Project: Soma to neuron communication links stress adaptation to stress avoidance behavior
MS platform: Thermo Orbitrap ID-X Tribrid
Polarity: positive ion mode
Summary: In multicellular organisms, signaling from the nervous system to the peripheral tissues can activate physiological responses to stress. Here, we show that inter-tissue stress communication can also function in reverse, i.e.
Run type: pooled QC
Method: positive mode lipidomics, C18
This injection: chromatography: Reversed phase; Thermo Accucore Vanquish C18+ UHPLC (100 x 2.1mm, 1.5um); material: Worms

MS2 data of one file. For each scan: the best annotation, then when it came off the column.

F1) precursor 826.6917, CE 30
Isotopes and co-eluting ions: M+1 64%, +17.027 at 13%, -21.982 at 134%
91.0540: 201 <C7H7+>
93.0697: 258 <C7H9+>
95.0854: 488 <C7H11+>
109.1009: 297 <C8H13+>
119.0850: 196 <C9H11+>
121.1010: 370 <C9H13+>
131.0854: 220 <C10H11+>
135.1165: 368 <C10H15+>
145.1013: 217 <C11H13+>
201.1630: 277 <C15H21+>
325.2720: 230
507.4411: 999 <C32H59O4+>
541.4255: 395 <C35H57O4+>
561.4869: 877 <C36H65O4+>
C52H92NO6+; most likely C52H88O6 as [M+NH4]+. No structure assigned. Class: Glycerolipids. Observed at 1194 s.

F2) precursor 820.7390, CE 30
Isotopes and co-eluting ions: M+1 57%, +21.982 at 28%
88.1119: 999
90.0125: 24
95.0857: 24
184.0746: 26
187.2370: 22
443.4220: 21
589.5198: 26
Composition C51H98NO6+; not identified further. Class: Glycerolipids. Observed at 1192 s.

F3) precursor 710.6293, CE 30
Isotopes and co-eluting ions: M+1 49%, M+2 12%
81.0699: 109 <C6H9+>
83.0856: 93 <C6H11+>
85.0647: 233 <C5H9O+>
95.0854: 149 <C7H11+>
97.1012: 105 <C7H13+>
109.1012: 89 <C8H13+>
111.1170: 78 <C8H15+>
121.1015: 65 <C9H13+>
123.1170: 82 <C9H15+>
265.2512: 124 <C18H33O+>
411.3468: 983 <C25H47O4+>
423.3468: 999 <C26H47O4+>
451.3795: 67
591.5342: 760 <C38H71O4+>
[M+NH4]+ of TG 40:1, C43H80O6 (rule-based lipid annotation). Sum composition; the individual chains are not resolved. Observed at 1159 s.

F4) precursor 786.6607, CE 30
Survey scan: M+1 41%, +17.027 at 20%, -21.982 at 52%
83.0855: 251 <C6H11+>
88.1120: 999 <C5H14N+>
95.0858: 414 <C7H11+>
109.1012: 405 <C8H13+>
113.0594: 417 <C6H9O2+>
119.0863: 219
121.1012: 440 <C9H13+>
135.1170: 255 <C10H15+>
184.0737: 628 <C9H12O4+•>
491.4132: 234
501.3881: 237
519.4421: 547
529.4255: 656 <C34H57O4+>
557.4598: 345
Precursor ion composition C49H88NO6+; no structure assigned. Observed at 1163 s.

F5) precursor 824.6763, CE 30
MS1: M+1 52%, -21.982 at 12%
93.0698: 213 <C7H9+>
95.0854: 294 <C7H11+>
107.0855: 192 <C8H11+>
109.1013: 227 <C8H13+>
117.0703: 176 <C9H9+>
119.0856: 197 <C9H11+>
121.1007: 365 <C9H13+>
131.0858: 244 <C10H11+>
135.1166: 232 <C10H15+>
201.1643: 279 <C15H21+>
283.2260: 176 <C17H31O3+>
297.2419: 167 <C18H33O3+>
311.2594: 238 <C22H33N+•>
505.4248: 999 <C32H57O4+>
Composition C52H90NO6+; not identified further. Class: Glycerolipids. Observed at 1162 s.

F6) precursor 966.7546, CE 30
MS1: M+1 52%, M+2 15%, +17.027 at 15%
105.0700: 850 <C8H9+>
107.0855: 420 <C8H11+>
117.0700: 799 <C9H9+>
119.0858: 842 <C9H11+>
121.1009: 498 <C9H13+>
129.0695: 490 <C10H9+>
131.0855: 999 <C10H11+>
132.0889: 422
133.1013: 688 <C10H13+>
159.1173: 461 <C12H15+>
161.1337: 403
173.1323: 417 <C13H17+>
362.2765: 368
647.4921: 385
Ion formula probably C63H100NO6+. Observed at 1160 s.

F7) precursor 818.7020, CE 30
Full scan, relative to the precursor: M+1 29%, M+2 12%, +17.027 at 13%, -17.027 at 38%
112.8487: 395
184.0735: 999 <C5H15NO4P+>
261.8430: 418
285.7193: 367
401.1162: 389
480.9567: 428
496.3542: 403
754.2714: 450
[M+H]+ of PC O-39:0, C47H96NO7P (rule-based lipid annotation). Observed at 1196 s.

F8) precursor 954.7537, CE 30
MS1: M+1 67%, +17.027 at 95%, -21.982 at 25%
109.1016: 579 <C8H13+>
117.0699: 929 <C9H9+>
121.1016: 610 <C9H13+>
122.9202: 670
131.0848: 981 <C10H11+>
145.1015: 904 <C11H13+>
159.1179: 546
201.1640: 920 <C15H21+>
287.7187: 548
351.2864: 614
553.4039: 581 <C39H53O2+>
605.4567: 601 <C40H61O4+>
635.5092: 999 <C38H69NO6+•>
Composition C62H100NO6+; not identified further. Class: Glycerolipids. Observed at 1197 s.

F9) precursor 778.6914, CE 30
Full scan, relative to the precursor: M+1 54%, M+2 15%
83.0854: 167 <C6H11+>
95.0854: 310 <C7H11+>
102.1275: 999
109.1010: 183 <C8H13+>
121.1010: 160 <C9H13+>
123.1168: 126 <C9H15+>
135.1166: 176 <C10H15+>
493.4251: 676 <C31H57O4+>
519.4399: 119 <C33H59O4+>
521.4567: 439 <C33H61O4+>
535.4714: 250 <C34H63O4+>
549.4877: 394 <C35H65O4+>
575.5034: 144 <C37H67O4+>
577.5185: 188 <C37H69O4+>
Composition C48H92NO6+; not identified further. Class: Glycerolipids. Observed at 1222 s.

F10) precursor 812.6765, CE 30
93.0696: 57 <C7H9+>
95.0853: 194 <C7H11+>
107.0853: 107 <C8H11+>
109.1009: 176 <C8H13+>
119.0853: 55 <C9H11+>
121.1010: 131 <C9H13+>
123.1166: 116 <C9H15+>
135.1167: 119 <C10H15+>
147.1166: 63 <C11H15+>
149.1323: 136 <C11H17+>
161.1324: 61 <C12H17+>
163.1481: 69 <C12H19+>
181.0856: 55 <C10H13O3+>
197.0806: 999 <C10H13O4+>
C51H90NO6+; most likely C51H86O6 as [M+NH4]+. No structure assigned. Observed at 1165 s.

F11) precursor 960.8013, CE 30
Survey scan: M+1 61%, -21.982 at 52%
105.0700: 228 <C8H9+>
107.0855: 210 <C8H11+>
109.1010: 297 <C8H13+>
117.0698: 264 <C9H9+>
119.0858: 314 <C9H11+>
121.1006: 404 <C9H13+>
131.0850: 296 <C10H11+>
133.1017: 237 <C10H13+>
135.1163: 257 <C10H15+>
201.1640: 282 <C15H21+>
353.3045: 250 <C22H41O3+>
639.5327: 344 <C42H71O4+>
641.5516: 999 <C45H71NO+•>
647.4975: 269
Composition C62H106NO6+; not identified further. Class: Glycerolipids. Observed at 1241 s.

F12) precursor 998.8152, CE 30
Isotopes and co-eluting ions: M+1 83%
109.1011: 71 <C8H13+>
111.1170: 24
123.1168: 32
135.1170: 21
137.1329: 23
265.2528: 56 <C18H33O+>
310.3111: 269
591.5345: 999 <C38H71O4+>
592.5392: 68
Composition C58H113NO9P+; not identified further. Class: Glycerophospholipids. Observed at 1198 s.

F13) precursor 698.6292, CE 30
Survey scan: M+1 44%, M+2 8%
81.0701: 87 <C6H9+>
85.0652: 92 <C5H9O+>
95.0852: 107 <C7H11+>
109.1013: 147 <C8H13+>
129.8652: 77
137.1330: 80 <C10H17+>
199.9393: 79
324.0648: 83
411.3465: 999 <C25H47O4+>
425.3552: 82
439.3766: 161 <C27H51O4+>
453.3921: 131 <C28H53O4+>
482.0683: 86
579.5338: 286 <C37H71O4+>
C42H84NO6+; most likely C42H80O6 as [M+NH4]+. No structure assigned. Class: Glycerolipids. Observed at 1176 s.

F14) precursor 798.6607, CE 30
93.0698: 92 <C7H9+>
95.0854: 182 <C7H11+>
97.1009: 75 <C7H13+>
102.1275: 999
107.0855: 81 <C8H11+>
109.1010: 139 <C8H13+>
121.1010: 207 <C9H13+>
135.1165: 150 <C10H15+>
184.0734: 201 <C9H12O4+•>
513.3938: 126 <C33H53O4+>
533.4563: 556 <C34H61O4+>
555.4407: 146 <C36H59O4+>
569.4563: 85 <C37H61O4+>
716.6545: 173 <C46H86NO4+ (loss of C4H2O2)>
Composition C50H88NO6+; not identified further. Class: Glycerolipids. Observed at 1163 s.

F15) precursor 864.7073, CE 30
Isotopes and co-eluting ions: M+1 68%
91.0540: 326 <C7H7+>
93.0697: 376 <C7H9+>
95.0853: 679 <C7H11+>
107.0853: 317 <C8H11+>
109.1009: 486 <C8H13+>
119.0853: 366 <C9H11+>
121.1010: 533 <C9H13+>
131.0854: 345 <C10H11+>
133.1010: 288 <C10H13+>
135.1167: 390 <C10H15+>
201.1636: 322 <C15H21+>
545.4564: 999 <C35H61O4+>
561.4869: 504 <C36H65O4+>
575.5032: 488 <C37H67O4+>
Lipid: TG 52:8 (C55H90O6, [M+NH4]+). Observed at 1181 s.

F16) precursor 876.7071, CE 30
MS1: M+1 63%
93.0697: 553 <C7H9+>
95.0854: 801 <C7H11+>
105.0691: 535 <C8H9+>
117.0697: 463 <C9H9+>
119.0852: 771 <C9H11+>
121.1011: 679 <C9H13+>
131.0856: 618 <C10H11+>
133.1012: 502 <C10H13+>
135.1166: 585 <C10H15+>
159.1166: 451 <C12H15+>
161.1327: 553 <C12H17+>
201.1635: 668 <C15H21+>
557.4556: 999 <C36H61O4+>
583.4710: 404 <C38H63O4+>
C56H94NO6+; most likely C56H90O6 as [M+NH4]+. No structure assigned. Class: Glycerolipids. Observed at 1177 s.

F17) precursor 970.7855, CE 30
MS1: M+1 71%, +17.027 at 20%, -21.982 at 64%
105.0695: 482 <C8H9+>
107.0857: 515 <C8H11+>
109.1009: 365 <C8H13+>
119.0857: 633 <C9H11+>
121.1012: 421 <C9H13+>
131.0853: 605 <C10H11+>
133.1009: 481 <C10H13+>
135.1174: 350 <C10H15+>
145.1018: 465 <C11H13+>
161.1309: 361
198.9953: 318
201.1649: 420
365.3050: 327 <C23H41O3+>
651.5359: 999 <C46H69NO+•>
Composition C63H104NO6+; not identified further. Class: Glycerolipids. Observed at 1221 s.

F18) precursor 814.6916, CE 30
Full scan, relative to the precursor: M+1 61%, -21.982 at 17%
91.0543: 274 <C7H7+>
93.0698: 386 <C7H9+>
95.0854: 851 <C7H11+>
97.1010: 326 <C7H13+>
109.1009: 522 <C8H13+>
119.0855: 361 <C9H11+>
121.1008: 461 <C9H13+>
123.1167: 475 <C9H15+>
133.1014: 283 <C10H13+>
135.1167: 498 <C10H15+>
161.1322: 367 <C12H17+>
495.4383: 617
519.4419: 313
521.4560: 999 <C33H61O4+>
Level 3: TG 48:5 | C51H88O6 | [M+NH4]+. Observed at 1192 s.

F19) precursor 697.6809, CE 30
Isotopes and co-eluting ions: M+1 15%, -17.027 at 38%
83.0855: 401 <C6H11+>
85.1013: 303 <C6H13+>
88.1121: 356 <C5H14N+>
97.1010: 999 <C7H13+>
98.1045: 356
111.1168: 838 <C8H15+>
112.1206: 465
125.1333: 398
126.1362: 303
136.1517: 237
504.2956: 241
Composition C43H89N2O4+; not identified further. This ion alone may not settle the call. Observed at 1225 s.

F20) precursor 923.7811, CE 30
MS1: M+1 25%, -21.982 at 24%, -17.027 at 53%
107.0858: 333 <C8H11+>
109.1015: 379 <C8H13+>
117.0700: 310 <C9H9+>
119.0856: 313 <C9H11+>
121.1014: 411 <C9H13+>
131.0858: 407 <C10H11+>
133.1011: 269 <C10H13+>
135.1173: 302 <C10H15+>
145.1013: 315 <C11H13+>
340.2934: 321
602.5258: 786 <C39H70O4+•>
603.5240: 999 <C41H67N2O+>
604.5293: 505 <C38H70NO4+>
623.4937: 286
Composition C58H103N2O6+; not identified further. This ion alone may not settle the call. Observed at 1229 s.

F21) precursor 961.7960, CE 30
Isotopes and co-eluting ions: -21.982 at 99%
105.0704: 714 <C8H9+>
107.0857: 574 <C8H11+>
109.1007: 751 <C8H13+>
117.0692: 623 <C9H9+>
119.0852: 633 <C9H11+>
121.1012: 618 <C9H13+>
131.0857: 685 <C10H11+>
133.1009: 568 <C10H13+>
145.1002: 574 <C11H13+>
161.1336: 679
201.1642: 599 <C15H21+>
639.5341: 654 <C42H71O4+>
640.5413: 999 <C42H72O4+•>
642.5573: 731 <C42H74O4+•>
Composition C61H105N2O6+; not identified further. This ion alone may not settle the call. Observed at 1237 s.

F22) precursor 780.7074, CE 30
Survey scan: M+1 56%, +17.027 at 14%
83.0854: 45 <C6H11+>
85.1010: 26
95.0853: 94 <C7H11+>
97.1010: 55 <C7H13+>
109.1009: 67 <C8H13+>
111.1166: 56 <C8H15+>
123.1165: 52 <C9H15+>
137.1322: 38
151.1480: 20
495.4410: 49 <C31H59O4+>
523.4717: 999 <C33H63O4+>
524.4753: 71
551.5026: 50 <C35H67O4+>
Ion formula probably C48H94NO6+. Observed at 1241 s.

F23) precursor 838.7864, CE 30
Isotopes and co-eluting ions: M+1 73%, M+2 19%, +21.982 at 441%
88.1121: 999
102.1276: 664
285.2217: 188 <C20H29O+>
322.9775: 119
Composition C52H104NO6+; not identified further. Observed at 1232 s.

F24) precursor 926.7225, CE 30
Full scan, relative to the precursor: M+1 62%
105.0702: 543 <C8H9+>
109.1011: 439 <C8H13+>
117.0698: 763 <C9H9+>
119.0856: 916 <C9H11+>
121.1016: 686 <C9H13+>
131.0857: 999 <C10H11+>
133.1012: 646 <C10H13+>
145.1014: 643 <C11H13+>
159.1175: 836 <C12H15+>
187.1468: 493
201.1647: 792
323.2596: 623 <C23H33N+•>
589.5225: 392 <C41H67NO+•>
607.4716: 716 <C40H63O4+>
Composition C60H96NO6+; not identified further. Class: Glycerolipids. Observed at 1165 s.

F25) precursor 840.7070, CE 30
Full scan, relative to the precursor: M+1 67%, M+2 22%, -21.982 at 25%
91.0541: 176 <C7H7+>
93.0697: 162 <C7H9+>
95.0853: 363 <C7H11+>
109.1010: 228 <C8H13+>
117.0695: 148 <C9H9+>
119.0853: 171 <C9H11+>
121.1010: 247 <C9H13+>
131.0854: 231 <C10H11+>
135.1166: 237 <C10H15+>
145.1010: 176 <C11H13+>
201.1637: 276 <C15H21+>
267.2106: 157 <C20H27+>
521.4564: 999 <C33H61O4+>
583.4717: 152 <C38H63O4+>
C53H94NO6+; most likely C53H90O6 as [M+NH4]+. No structure assigned. Class: Glycerolipids. Observed at 1203 s.

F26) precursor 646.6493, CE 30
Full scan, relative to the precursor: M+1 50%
238.2520: 99 <C16H32N+>
250.2529: 999 <C17H32N+>
251.2585: 25
268.2629: 173 <C17H34NO+>
616.6544: 21
646.6493: 52 <precursor>
Composition C43H84NO2+; not identified further. Class: Sphingolipids. Observed at 1175 s.

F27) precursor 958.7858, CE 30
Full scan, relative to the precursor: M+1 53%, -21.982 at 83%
105.0695: 458 <C8H9+>
107.0853: 309 <C8H11+>
109.1010: 314 <C8H13+>
117.0698: 471 <C9H9+>
119.0852: 594 <C9H11+>
121.1010: 319 <C9H13+>
131.0853: 472 <C10H11+>
133.1011: 490 <C10H13+>
145.1009: 357 <C11H13+>
201.1634: 464 <C15H21+>
203.1794: 481 <C15H23+>
353.3047: 999 <C22H41O3+>
637.5211: 455 <C45H67NO+•>
639.5322: 617 <C42H71O4+>
Composition C62H104NO6+; not identified further. Class: Glycerolipids. Observed at 1235 s.

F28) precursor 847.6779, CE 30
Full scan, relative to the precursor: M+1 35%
98.8586: 47
135.1172: 57 <C10H15+>
579.4404: 73 <C38H59O4+>
847.6794: 999 <precursor>
Ion formula probably C53H92NaO6+. Observed at 1222 s.

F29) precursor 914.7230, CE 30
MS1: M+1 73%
105.0700: 489 <C8H9+>
107.0852: 609 <C8H11+>
109.1008: 520 <C8H13+>
119.0853: 637 <C9H11+>
121.1010: 733 <C9H13+>
131.0851: 657 <C10H11+>
133.1010: 648 <C10H13+>
135.1170: 448 <C10H15+>
159.1174: 440 <C12H15+>
161.1321: 579 <C12H17+>
201.1625: 512 <C15H21+>
337.2728: 499 <C21H37O3+>
595.4733: 965 <C42H61NO+•>
601.5178: 999 <C39H69O4+>
Composition C59H96NO6+; not identified further. Class: Glycerolipids. Observed at 1168 s.

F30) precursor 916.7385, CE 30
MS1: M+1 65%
105.0697: 639 <C8H9+>
107.0853: 420 <C8H11+>
109.1010: 423 <C8H13+>
117.0697: 508 <C9H9+>
119.0854: 700 <C9H11+>
121.1011: 541 <C9H13+>
131.0854: 632 <C10H11+>
133.1009: 540 <C10H13+>
135.1165: 449 <C10H15+>
159.1165: 422 <C12H15+>
161.1326: 513 <C12H17+>
201.1638: 638 <C15H21+>
339.2897: 446 <C21H39O3+>
597.4870: 999 <C39H65O4+>
Composition C59H98NO6+; not identified further. Class: Glycerolipids. Observed at 1198 s.
